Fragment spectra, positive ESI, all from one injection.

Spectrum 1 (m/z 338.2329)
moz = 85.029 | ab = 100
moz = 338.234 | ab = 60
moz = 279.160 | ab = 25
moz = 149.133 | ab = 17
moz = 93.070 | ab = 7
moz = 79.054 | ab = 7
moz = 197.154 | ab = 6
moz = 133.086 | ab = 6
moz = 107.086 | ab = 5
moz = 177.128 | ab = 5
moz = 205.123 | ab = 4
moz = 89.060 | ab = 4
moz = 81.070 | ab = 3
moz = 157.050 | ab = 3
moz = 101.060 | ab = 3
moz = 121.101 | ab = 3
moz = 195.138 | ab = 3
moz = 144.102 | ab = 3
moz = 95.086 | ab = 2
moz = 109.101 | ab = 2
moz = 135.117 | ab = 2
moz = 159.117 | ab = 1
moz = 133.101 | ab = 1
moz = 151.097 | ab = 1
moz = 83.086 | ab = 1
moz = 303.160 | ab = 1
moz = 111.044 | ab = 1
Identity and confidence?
CAR 12:3, C19H31NO4, [M+H]+; acylcarnitine by its class-specific fragments. RT 8.0 min.
Peak assignments: 79.054 C6H7+; 85.029 C4H5O2+; 93.070 C7H9+; 107.086 C8H11+; 149.133 C11H17+; 177.128 C12H17O+; 197.154 C12H21O2+; 205.123 C13H17O2+; 279.160 C16H23O4+ loss of C3H9N; 338.234 C19H32NO4+ precursor

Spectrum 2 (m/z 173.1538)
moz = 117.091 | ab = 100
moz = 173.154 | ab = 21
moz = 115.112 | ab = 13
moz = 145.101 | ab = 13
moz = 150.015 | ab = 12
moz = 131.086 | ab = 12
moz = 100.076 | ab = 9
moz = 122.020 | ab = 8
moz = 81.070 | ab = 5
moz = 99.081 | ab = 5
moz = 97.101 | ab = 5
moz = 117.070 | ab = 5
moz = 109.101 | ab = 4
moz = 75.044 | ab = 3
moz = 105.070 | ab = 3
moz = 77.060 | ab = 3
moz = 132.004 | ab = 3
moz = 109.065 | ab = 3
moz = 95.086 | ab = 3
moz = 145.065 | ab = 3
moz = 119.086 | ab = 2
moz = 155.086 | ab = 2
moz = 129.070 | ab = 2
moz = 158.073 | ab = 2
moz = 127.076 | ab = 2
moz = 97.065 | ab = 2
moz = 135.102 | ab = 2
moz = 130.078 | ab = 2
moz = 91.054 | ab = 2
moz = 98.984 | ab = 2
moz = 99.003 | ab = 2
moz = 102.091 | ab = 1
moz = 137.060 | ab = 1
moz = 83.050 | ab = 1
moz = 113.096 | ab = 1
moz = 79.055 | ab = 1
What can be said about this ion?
Ion C10H21O2+, likely [M+H]+ of C10H20O2; structure open. RT 8.0 min.
Peak assignments: 81.070 C6H9+ loss of C4H12O2; 97.101 C7H13+ loss of C3H8O2; 99.081 C6H11O+ loss of C4H10O; 115.112 C7H15O+ loss of C3H6O; 117.091 C6H13O2+ loss of C4H8; 173.154 C10H21O2+ precursor

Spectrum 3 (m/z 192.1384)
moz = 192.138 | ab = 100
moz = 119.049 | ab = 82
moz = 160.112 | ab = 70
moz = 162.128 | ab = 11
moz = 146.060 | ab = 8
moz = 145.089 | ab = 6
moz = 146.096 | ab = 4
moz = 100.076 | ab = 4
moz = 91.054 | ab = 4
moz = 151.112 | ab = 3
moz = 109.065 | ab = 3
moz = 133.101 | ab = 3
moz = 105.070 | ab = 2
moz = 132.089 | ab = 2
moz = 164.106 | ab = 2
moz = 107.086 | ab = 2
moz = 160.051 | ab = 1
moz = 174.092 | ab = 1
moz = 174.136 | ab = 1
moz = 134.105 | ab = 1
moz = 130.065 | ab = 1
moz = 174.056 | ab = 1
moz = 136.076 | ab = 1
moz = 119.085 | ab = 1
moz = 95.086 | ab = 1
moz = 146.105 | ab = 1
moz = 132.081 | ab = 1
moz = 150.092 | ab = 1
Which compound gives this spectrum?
Composition C12H18NO+; not identified further. RT 7.9 min.
Peak assignments: 91.054 C7H7+; 100.076 C5H10NO+ loss of C7H8; 119.049 C8H7O+ loss of C4H11N; 146.096 C10H12N+ loss of C2H6O; 160.112 C11H14N+ loss of CH4O; 162.128 C11H16N+ loss of CH2O; 192.138 C12H18NO+ precursor

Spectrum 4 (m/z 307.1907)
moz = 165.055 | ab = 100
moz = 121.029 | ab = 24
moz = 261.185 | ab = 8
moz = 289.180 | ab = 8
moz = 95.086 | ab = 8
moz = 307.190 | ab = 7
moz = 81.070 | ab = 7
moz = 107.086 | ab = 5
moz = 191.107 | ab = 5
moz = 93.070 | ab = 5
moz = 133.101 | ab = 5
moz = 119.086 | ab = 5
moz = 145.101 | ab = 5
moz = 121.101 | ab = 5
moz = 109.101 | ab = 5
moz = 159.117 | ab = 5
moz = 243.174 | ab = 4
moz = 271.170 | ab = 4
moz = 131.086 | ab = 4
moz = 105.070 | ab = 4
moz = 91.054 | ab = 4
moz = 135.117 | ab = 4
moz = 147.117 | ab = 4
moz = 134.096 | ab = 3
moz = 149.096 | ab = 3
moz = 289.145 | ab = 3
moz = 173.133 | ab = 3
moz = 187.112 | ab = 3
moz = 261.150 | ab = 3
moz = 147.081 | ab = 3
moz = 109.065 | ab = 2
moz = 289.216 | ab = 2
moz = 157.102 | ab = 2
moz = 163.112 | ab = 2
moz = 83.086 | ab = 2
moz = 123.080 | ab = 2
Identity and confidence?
Composition C18H27O4+; not identified further. RT 8.2 min.
Peak assignments: 81.070 C6H9+; 93.070 C7H9+; 95.086 C7H11+; 107.086 C8H11+; 109.101 C8H13+; 119.086 C9H11+; 121.029 C7H5O2+; 121.101 C9H13+; 131.086 C10H11+; 133.101 C10H13+; 145.101 C11H13+; 159.117 C12H15+; 165.055 C9H9O3+; 191.107 C12H15O2+; 243.174 C17H23O+ loss of CH2O2 + H2O; 261.185 C17H25O2+ loss of CH2O2; 271.170 C18H23O2+ loss of 2 H2O; 289.180 C18H25O3+ loss of H2O; 307.190 C18H27O4+ precursor

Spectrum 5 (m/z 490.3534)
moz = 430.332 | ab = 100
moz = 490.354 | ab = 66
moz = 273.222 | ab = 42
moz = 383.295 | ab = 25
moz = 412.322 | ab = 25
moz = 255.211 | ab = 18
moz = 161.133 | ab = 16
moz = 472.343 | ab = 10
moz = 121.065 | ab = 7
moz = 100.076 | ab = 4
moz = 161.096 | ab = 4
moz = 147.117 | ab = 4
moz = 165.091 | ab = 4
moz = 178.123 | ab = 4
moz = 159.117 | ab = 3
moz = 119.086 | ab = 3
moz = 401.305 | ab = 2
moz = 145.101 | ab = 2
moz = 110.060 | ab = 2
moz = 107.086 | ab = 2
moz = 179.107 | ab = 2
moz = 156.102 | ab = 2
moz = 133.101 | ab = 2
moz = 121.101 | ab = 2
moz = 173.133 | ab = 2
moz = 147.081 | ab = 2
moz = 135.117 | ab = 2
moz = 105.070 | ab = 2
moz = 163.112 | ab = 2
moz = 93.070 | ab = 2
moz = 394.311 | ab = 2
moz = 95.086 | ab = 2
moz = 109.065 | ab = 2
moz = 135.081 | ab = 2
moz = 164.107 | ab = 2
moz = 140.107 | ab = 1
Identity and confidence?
Composition C29H48NO5+; not identified further. Class: Steroids and steroid derivatives. RT 8.1 min.
Peak assignments: 100.076 C5H10NO+; 121.065 C8H9O+; 147.117 C11H15+; 161.096 C11H13O+; 161.133 C12H17+; 255.211 C19H27+; 273.222 C19H29O+; 383.295 C26H39O2+; 412.322 C27H42NO2+ loss of C2H6O3; 430.332 C27H44NO3+ loss of C2H4O2; 472.343 C29H46NO4+ loss of H2O; 490.354 C29H48NO5+ precursor

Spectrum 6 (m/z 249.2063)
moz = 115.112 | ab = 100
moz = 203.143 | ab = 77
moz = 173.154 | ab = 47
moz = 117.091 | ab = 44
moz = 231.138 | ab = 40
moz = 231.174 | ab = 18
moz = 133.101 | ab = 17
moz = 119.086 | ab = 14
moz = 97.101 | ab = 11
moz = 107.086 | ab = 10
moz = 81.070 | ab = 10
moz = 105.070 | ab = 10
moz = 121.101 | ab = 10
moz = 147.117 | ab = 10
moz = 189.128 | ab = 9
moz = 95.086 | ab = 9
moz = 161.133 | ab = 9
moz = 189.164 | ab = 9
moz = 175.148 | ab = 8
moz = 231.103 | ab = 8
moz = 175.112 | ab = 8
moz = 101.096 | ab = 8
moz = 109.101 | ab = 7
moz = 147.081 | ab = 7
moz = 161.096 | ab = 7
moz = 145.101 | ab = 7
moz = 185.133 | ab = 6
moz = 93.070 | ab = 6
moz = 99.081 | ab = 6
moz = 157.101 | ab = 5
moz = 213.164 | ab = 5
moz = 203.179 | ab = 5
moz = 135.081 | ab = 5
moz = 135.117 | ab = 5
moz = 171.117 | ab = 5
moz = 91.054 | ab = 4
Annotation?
Ion C13H29O4+, likely [M+H]+ of C13H28O4; structure open. Class: Organooxygen compounds. RT 8.1 min.
Peak assignments: 81.070 C6H9+; 91.054 C7H7+; 93.070 C7H9+; 95.086 C7H11+; 97.101 C7H13+; 99.081 C6H11O+; 101.096 C6H13O+; 105.070 C8H9+; 107.086 C8H11+; 109.101 C8H13+; 115.112 C7H15O+; 117.091 C6H13O2+; 119.086 C9H11+; 121.101 C9H13+; 133.101 C10H13+; 135.117 C10H15+; 147.117 C11H15+; 161.133 C12H17+ loss of CH12O4; 173.154 C10H21O2+ loss of C3H8O2

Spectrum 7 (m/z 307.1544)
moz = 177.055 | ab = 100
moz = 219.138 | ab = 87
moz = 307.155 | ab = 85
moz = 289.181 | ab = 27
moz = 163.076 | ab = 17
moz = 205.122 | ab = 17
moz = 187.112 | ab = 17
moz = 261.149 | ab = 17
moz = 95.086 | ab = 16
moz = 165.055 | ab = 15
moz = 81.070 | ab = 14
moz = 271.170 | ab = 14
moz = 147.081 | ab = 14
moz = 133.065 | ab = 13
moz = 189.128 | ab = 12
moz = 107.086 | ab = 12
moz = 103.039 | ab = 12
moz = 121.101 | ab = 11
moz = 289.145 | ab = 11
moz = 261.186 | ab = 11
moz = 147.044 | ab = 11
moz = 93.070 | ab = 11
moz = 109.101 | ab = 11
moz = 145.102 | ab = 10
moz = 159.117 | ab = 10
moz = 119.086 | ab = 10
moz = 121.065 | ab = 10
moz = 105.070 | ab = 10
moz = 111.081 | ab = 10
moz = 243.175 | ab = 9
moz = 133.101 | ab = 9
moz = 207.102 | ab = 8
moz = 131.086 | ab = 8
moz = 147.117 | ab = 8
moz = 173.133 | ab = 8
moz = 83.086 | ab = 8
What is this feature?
Composition C17H23O5+; not identified further. RT 8.0 min.
Peak assignments: 81.070 C6H9+; 83.086 C6H11+; 93.070 C7H9+; 95.086 C7H11+; 103.039 C4H7O3+; 105.070 C8H9+; 107.086 C8H11+; 109.101 C8H13+; 111.081 C7H11O+; 119.086 C9H11+; 121.065 C8H9O+; 121.101 C9H13+; 131.086 C10H11+; 133.065 C9H9O+; 133.101 C10H13+; 145.102 C11H13+; 147.044 C9H7O2+; 147.081 C10H11O+; 147.117 C11H15+; 159.117 C12H15+; 163.076 C10H11O2+; 165.055 C9H9O3+; 173.133 C13H17+; 177.055 C10H9O3+; 187.112 C13H15O+; 189.128 C13H17O+; 205.122 C13H17O2+; 207.102 C12H15O3+; 219.138 C14H19O2+ loss of C3H4O3; 261.149 C16H21O3+ loss of CH2O2; 307.155 C17H23O5+ precursor

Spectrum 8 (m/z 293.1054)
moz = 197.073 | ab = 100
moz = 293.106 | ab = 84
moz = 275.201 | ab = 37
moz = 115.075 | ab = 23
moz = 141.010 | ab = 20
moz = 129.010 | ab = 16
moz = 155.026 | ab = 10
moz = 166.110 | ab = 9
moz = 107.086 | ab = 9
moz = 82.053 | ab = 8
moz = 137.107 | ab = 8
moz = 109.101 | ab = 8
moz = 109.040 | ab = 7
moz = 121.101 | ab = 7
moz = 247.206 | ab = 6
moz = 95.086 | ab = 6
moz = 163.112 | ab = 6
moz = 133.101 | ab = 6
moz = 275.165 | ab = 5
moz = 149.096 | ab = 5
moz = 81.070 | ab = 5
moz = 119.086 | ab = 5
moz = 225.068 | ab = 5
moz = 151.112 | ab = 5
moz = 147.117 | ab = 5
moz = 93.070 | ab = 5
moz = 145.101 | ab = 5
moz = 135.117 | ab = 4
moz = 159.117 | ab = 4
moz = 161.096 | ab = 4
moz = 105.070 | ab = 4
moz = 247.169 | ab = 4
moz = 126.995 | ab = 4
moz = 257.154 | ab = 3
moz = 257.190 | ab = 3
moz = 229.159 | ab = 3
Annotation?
[M+H]+ of C15H17ClN2O2: Climbazole, CC(C)(C)C(=O)C(Oc1ccc(Cl)cc1)n1ccnc1, or an isomer much like it. RT 8.1 min.
Ranked candidates for C15H17ClN2O2 [M+H]+: Climbazole, CC(C)(C)C(=O)C(Oc1ccc(Cl)cc1)n1ccnc1 0.49; not listed 0.51
Peak assignments: 81.070 C6H9+; 93.070 C7H9+; 95.086 C7H11+; 107.086 C8H11+; 109.040 C5H5N2O+; 109.101 C8H13+; 115.075 C6H11O2+; 119.086 C9H11+; 121.101 C9H13+; 129.010 C6H6ClO+; 133.101 C10H13+; 135.117 C10H15+; 137.107 C8H13N2+; 141.010 C7H6ClO+; 145.101 C11H13+; 147.117 C11H15+; 149.096 C10H13O+; 151.112 C10H15O+; 155.026 C8H8ClO+; 163.112 C11H15O+; 197.073 C11H14ClO+ loss of C4H4N2O; 225.068 C12H14ClO2+ loss of C3H4N2; 293.106 C15H18ClN2O2+ precursor

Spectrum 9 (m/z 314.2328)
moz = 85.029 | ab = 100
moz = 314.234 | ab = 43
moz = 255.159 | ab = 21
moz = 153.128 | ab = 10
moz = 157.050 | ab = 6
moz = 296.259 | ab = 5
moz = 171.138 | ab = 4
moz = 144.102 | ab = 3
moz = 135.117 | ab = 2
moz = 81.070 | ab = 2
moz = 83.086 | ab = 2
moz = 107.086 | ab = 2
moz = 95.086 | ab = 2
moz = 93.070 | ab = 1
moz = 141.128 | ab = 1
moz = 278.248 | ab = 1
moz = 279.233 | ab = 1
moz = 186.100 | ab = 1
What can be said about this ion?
Lipid: CAR 10:1 (C17H31NO4, [M+H]+). Double-bond position and branching are not determined. RT 8.0 min.
Peak assignments: 85.029 C4H5O2+; 153.128 C10H17O+; 157.050 C7H9O4+; 255.159 C14H23O4+ loss of C3H9N; 314.234 C17H32NO4+ precursor

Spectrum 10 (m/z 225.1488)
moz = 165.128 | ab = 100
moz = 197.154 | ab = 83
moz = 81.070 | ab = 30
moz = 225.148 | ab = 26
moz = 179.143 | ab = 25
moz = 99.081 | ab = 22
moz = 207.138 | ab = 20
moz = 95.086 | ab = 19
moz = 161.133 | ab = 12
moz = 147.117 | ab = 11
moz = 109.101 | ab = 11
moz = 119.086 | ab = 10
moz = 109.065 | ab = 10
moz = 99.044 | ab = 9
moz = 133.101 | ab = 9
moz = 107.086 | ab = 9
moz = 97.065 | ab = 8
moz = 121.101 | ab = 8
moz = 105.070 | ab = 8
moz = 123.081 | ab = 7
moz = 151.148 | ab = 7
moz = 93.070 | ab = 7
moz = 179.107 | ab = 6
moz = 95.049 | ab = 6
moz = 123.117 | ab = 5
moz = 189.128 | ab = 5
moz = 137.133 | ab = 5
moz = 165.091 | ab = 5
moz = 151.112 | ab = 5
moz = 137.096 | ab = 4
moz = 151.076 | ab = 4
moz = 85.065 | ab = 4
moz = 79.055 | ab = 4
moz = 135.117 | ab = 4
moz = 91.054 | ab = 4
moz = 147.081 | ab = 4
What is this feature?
Composition C13H21O3+; not identified further. RT 8.1 min.
Peak assignments: 81.070 C6H9+; 85.065 C5H9O+; 93.070 C7H9+; 95.049 C6H7O+; 95.086 C7H11+; 97.065 C6H9O+; 99.044 C5H7O2+; 99.081 C6H11O+; 105.070 C8H9+; 107.086 C8H11+; 109.065 C7H9O+; 109.101 C8H13+; 119.086 C9H11+; 121.101 C9H13+; 123.081 C8H11O+; 123.117 C9H15+; 133.101 C10H13+ loss of C3H8O3; 137.096 C9H13O+ loss of C4H8O2; 137.133 C10H17+ loss of C3H4O3; 147.117 C11H15+ loss of C2H6O3; 151.076 C9H11O2+ loss of C4H10O; 151.112 C10H15O+ loss of C3H6O2; 151.148 C11H19+ loss of C2H2O3; 161.133 C12H17+ loss of CH2O2 + H2O; 165.091 C10H13O2+ loss of C3H8O; 165.128 C11H17O+ loss of C2H4O2; 179.107 C11H15O2+ loss of C2H6O; 179.143 C12H19O+ loss of CH2O2; 189.128 C13H17O+ loss of 2 H2O; 197.154 C12H21O2+ loss of CO; 207.138 C13H19O2+ loss of H2O; 225.148 C13H21O3+ precursor

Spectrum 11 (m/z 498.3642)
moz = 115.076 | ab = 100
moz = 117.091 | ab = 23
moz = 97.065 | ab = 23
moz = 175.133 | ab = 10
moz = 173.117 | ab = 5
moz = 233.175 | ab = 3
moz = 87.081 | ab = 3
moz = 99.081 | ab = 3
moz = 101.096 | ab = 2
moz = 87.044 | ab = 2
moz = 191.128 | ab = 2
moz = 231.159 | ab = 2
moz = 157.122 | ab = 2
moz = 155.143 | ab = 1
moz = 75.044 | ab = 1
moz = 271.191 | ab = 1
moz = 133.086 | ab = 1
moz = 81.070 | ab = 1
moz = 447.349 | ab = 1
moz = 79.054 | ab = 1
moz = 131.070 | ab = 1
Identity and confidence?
Ion C24H52NO9+, likely [M+NH4]+ of C24H48O9; structure open. RT 8.1 min.
Peak assignments: 97.065 C6H9O+; 115.076 C6H11O2+; 117.091 C6H13O2+; 173.117 C9H17O3+; 175.133 C9H19O3+

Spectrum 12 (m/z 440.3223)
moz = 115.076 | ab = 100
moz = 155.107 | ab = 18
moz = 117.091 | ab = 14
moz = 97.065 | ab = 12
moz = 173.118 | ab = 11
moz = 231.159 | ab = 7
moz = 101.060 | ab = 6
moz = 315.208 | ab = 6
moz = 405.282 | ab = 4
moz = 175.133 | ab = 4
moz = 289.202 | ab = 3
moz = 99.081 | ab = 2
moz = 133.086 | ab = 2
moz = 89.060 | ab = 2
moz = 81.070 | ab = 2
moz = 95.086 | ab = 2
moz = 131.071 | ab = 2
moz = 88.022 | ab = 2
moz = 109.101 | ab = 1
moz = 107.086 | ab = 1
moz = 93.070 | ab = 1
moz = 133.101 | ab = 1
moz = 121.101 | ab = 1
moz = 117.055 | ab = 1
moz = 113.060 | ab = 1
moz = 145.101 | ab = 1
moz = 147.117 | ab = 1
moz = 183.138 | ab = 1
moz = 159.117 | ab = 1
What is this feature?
Ion C21H46NO8+, likely [M+NH4]+ of C21H42O8; structure open. RT 8.0 min.
Peak assignments: 97.065 C6H9O+; 101.060 C5H9O2+; 115.076 C6H11O2+; 117.091 C6H13O2+; 155.107 C9H15O2+; 173.118 C9H17O3+; 175.133 C9H19O3+; 231.159 C12H23O4+

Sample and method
Source given for the study: environmental samples
Mass spectrometer: Q Exactive
Material: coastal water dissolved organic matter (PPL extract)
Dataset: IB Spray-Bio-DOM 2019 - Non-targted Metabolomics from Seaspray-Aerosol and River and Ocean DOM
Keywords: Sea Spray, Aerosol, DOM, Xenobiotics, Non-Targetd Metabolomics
